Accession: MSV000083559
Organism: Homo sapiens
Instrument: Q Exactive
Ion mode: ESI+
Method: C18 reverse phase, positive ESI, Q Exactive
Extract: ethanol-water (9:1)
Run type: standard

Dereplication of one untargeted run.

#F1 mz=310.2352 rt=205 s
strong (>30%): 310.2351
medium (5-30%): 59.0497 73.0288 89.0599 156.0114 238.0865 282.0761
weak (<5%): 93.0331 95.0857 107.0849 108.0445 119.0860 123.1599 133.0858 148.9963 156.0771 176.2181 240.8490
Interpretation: Ion formula C16H33NNaO3+; adduct and structure open. Another ion of the same compound would help confirm this. Estimated probability 0.92.
Peak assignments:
  310.2351: precursor
  119.0860: C9H11+
  107.0849: C8H11+
  95.0857: C7H11+
  93.0331: C6H5O+
  73.0288: C3H5O2+
  59.0497: C3H7O+

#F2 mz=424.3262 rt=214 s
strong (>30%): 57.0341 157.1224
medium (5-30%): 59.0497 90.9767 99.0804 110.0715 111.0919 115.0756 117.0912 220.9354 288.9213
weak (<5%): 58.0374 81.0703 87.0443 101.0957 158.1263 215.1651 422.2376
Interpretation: C21H46NO7+; most likely C21H42O7 as [M+NH4]+. No structure assigned. Estimated probability 0.93.
Peak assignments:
  215.1651: C12H23O3+
  157.1224: C9H17O2+
  117.0912: C6H13O2+
  115.0756: C6H11O2+
  99.0804: C6H11O+
  59.0497: C3H7O+
  57.0341: C3H5O+
Possible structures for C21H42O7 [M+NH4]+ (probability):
  0.48 C=CCOCC(C)OCC(C)OCC(C)OCC(C)OCC(C)OCC(C)O
  0.04 C=CCOC(C)COC(C)COC(C)COC(C)COC(C)COC(C)CO (in silico)
  0.48 other

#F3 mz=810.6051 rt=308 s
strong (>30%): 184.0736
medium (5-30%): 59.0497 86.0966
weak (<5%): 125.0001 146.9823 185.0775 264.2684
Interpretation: C46H85NO8P+; most likely C46H84NO8P as [M+H]+. No structure assigned. Likely class: Glycerophospholipids. Estimated probability 0.92.
Peak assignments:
  264.2684: C18H34N+
  184.0736: C5H15NO4P+
  125.0001: C2H6O4P+
  86.0966: C5H12N+
  59.0497: C3H7O+

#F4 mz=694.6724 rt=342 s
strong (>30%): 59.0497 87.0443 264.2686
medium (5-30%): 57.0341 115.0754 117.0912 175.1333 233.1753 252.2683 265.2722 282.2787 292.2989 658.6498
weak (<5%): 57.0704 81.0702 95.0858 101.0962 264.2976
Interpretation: Lipid Cer 44:1;O3 (C44H87NO4, [M+H]+); chains and positions are not fixed. Estimated probability 0.92.
Peak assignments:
  658.6498: C44H84NO2+ loss of 2 H2O
  292.2989: C20H38N+
  282.2787: C18H36NO+
  264.2686: C18H34N+
  252.2683: C17H34N+
  233.1753: C12H25O4+
  175.1333: C9H19O3+
  117.0912: C6H13O2+
  115.0754: C6H11O2+
  87.0443: C4H7O2+
  59.0497: C3H7O+
  57.0341: C3H5O+

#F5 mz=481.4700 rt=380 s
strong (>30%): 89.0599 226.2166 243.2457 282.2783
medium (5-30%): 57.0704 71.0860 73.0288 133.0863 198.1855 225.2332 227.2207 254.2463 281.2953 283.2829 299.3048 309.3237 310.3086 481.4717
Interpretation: C30H61N2O2+; most likely C30H60N2O2 as [M+H]+. No structure assigned. Estimated probability 0.94.
Peak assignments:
  481.4717: precursor
  299.3048: C18H39N2O+
  282.2783: C18H36NO+
  281.2953: C18H37N2+
  226.2166: C14H28NO+
  225.2332: C14H29N2+
  198.1855: C12H24NO+
  73.0288: C3H5O2+
  71.0860: C5H11+
  57.0704: C4H9+
Possible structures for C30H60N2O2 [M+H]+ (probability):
  0.18 CCCCCCCCCCCCCCCC(=O)NCCNC(=O)CCCCCCCCCCC (in silico)
  0.82 other
